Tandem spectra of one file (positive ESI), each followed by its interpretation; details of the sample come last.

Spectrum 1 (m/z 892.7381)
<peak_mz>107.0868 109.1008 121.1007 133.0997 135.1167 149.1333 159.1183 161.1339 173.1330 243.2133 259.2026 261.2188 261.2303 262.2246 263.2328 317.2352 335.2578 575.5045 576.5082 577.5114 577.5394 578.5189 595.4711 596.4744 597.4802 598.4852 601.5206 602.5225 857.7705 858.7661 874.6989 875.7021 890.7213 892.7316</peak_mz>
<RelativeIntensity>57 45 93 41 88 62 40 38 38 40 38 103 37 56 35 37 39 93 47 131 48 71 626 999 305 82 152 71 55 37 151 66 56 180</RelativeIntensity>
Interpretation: Lipid TG 54:8 (C57H94O6, [M+NH4]+), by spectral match. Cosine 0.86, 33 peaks. tR 443 s. Collision energy 20.
Annotated peaks: 109.1008 = C8H13+; 121.1007 = C9H13+; 135.1167 = C10H15+; 149.1333 = C11H17+; 173.1330 = C13H17+; 335.2578 = C21H35O3+; 595.4711 = C39H63O4+; 892.7316 = C57H98NO6+ (precursor)

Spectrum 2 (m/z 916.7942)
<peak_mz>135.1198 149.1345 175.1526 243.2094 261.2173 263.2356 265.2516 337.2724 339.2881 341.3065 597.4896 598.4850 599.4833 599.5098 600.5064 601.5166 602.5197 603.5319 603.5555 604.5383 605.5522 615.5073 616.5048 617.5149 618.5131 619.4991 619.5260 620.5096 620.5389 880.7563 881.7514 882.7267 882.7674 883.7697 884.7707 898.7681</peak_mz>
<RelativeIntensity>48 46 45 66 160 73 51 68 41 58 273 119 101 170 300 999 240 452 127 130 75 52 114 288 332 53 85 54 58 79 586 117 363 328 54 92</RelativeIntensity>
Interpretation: Composition C57H106NO7+; not identified further. Class: Glycerolipids. tR 442 s. Collision energy 20.
Annotated peaks: 243.2094 = C18H27+; 263.2356 = C18H31O+; 265.2516 = C18H33O+; 337.2724 = C21H37O3+; 339.2881 = C21H39O3+; 341.3065 = C21H41O3+; 601.5166 = C39H69O4+; 603.5319 = C39H71O4+; 603.5555 = C36H75O6+; 605.5522 = C39H73O4+; 616.5048 = C39H68O5+•; 617.5149 = C39H69O5+; 618.5131 = C38H68NO5+; 619.5260 = C39H71O5+; 882.7674 = C57H102O6+•

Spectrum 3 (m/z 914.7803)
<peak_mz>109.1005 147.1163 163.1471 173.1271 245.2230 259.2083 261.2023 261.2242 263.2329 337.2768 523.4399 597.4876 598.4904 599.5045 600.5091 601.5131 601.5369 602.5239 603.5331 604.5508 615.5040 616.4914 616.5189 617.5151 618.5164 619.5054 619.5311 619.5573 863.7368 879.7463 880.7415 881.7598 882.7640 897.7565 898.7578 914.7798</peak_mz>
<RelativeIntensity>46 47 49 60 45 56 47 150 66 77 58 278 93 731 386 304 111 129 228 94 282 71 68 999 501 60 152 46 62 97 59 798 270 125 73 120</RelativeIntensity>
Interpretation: Composition C57H104NO7+; not identified further. tR 441 s. Collision energy 20.
Annotated peaks: 109.1005 = C8H13+; 147.1163 = C11H15+; 163.1471 = C12H19+; 597.4876 = C39H65O4+; 599.5045 = C39H67O4+; 600.5091 = C39H68O4+•; 601.5369 = C36H73O6+; 602.5239 = C39H70O4+•; 603.5331 = C39H71O4+; 604.5508 = C35H74NO6+; 616.4914 = C38H66NO5+; 617.5151 = C39H69O5+; 619.5311 = C39H71O5+; 879.7463 = C57H99O6+ (H2O + NH3 lost); 880.7415 = C56H98NO6+ (CH6O lost); 897.7565 = C57H101O7+ (NH3 lost); 914.7798 = C57H104NO7+ (precursor)

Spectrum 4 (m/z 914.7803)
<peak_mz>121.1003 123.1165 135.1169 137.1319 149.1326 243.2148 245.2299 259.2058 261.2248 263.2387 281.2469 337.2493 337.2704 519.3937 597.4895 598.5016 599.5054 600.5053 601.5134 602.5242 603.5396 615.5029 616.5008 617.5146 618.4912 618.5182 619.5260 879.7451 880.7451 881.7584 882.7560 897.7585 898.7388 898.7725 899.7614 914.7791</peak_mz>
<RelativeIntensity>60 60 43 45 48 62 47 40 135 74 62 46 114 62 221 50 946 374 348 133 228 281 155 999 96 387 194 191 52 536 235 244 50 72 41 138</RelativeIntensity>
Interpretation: Composition C57H104NO7+; not identified further. tR 442 s. Collision energy 20.
Annotated peaks: 121.1003 = C9H13+; 123.1165 = C9H15+; 135.1169 = C10H15+; 137.1319 = C10H17+; 149.1326 = C11H17+; 259.2058 = C18H27O+; 281.2469 = C18H33O2+; 597.4895 = C39H65O4+; 598.5016 = C35H68NO6+; 599.5054 = C39H67O4+; 602.5242 = C39H70O4+•; 617.5146 = C39H69O5+; 619.5260 = C39H71O5+; 879.7451 = C57H99O6+ (H2O + NH3 lost); 882.7560 = C56H100NO6+ (CH4O lost); 897.7585 = C57H101O7+ (NH3 lost); 914.7791 = C57H104NO7+ (precursor)

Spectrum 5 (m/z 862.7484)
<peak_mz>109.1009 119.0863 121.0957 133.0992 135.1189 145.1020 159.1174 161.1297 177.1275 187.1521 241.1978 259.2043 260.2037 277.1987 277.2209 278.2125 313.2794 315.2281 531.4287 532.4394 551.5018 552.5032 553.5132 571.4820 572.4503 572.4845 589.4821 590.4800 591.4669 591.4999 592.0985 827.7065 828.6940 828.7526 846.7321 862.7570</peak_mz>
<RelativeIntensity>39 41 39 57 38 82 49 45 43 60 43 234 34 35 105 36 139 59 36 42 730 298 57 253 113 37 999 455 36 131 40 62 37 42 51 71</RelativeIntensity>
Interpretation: Composition C53H100NO7+; not identified further. tR 445 s. Collision energy 20.
Annotated peaks: 119.0863 = C9H11+; 145.1020 = C11H13+; 159.1174 = C12H15+; 177.1275 = C12H17O+; 259.2043 = C18H27O+; 532.4394 = C33H58NO4+; 551.5018 = C35H67O4+; 572.4503 = C32H62NO7+; 589.4821 = C37H65O5+; 590.4800 = C36H64NO5+; 591.4999 = C37H67O5+; 862.7570 = C53H100NO7+ (precursor)

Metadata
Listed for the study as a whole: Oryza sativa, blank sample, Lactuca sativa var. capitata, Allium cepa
Instrument: Waters Xevo G2 Q-Tof
Sample metadata: cultivar: TK780; biomaterial provider: National BioResource Project; tissue: seed; organism: Glycine max
Study: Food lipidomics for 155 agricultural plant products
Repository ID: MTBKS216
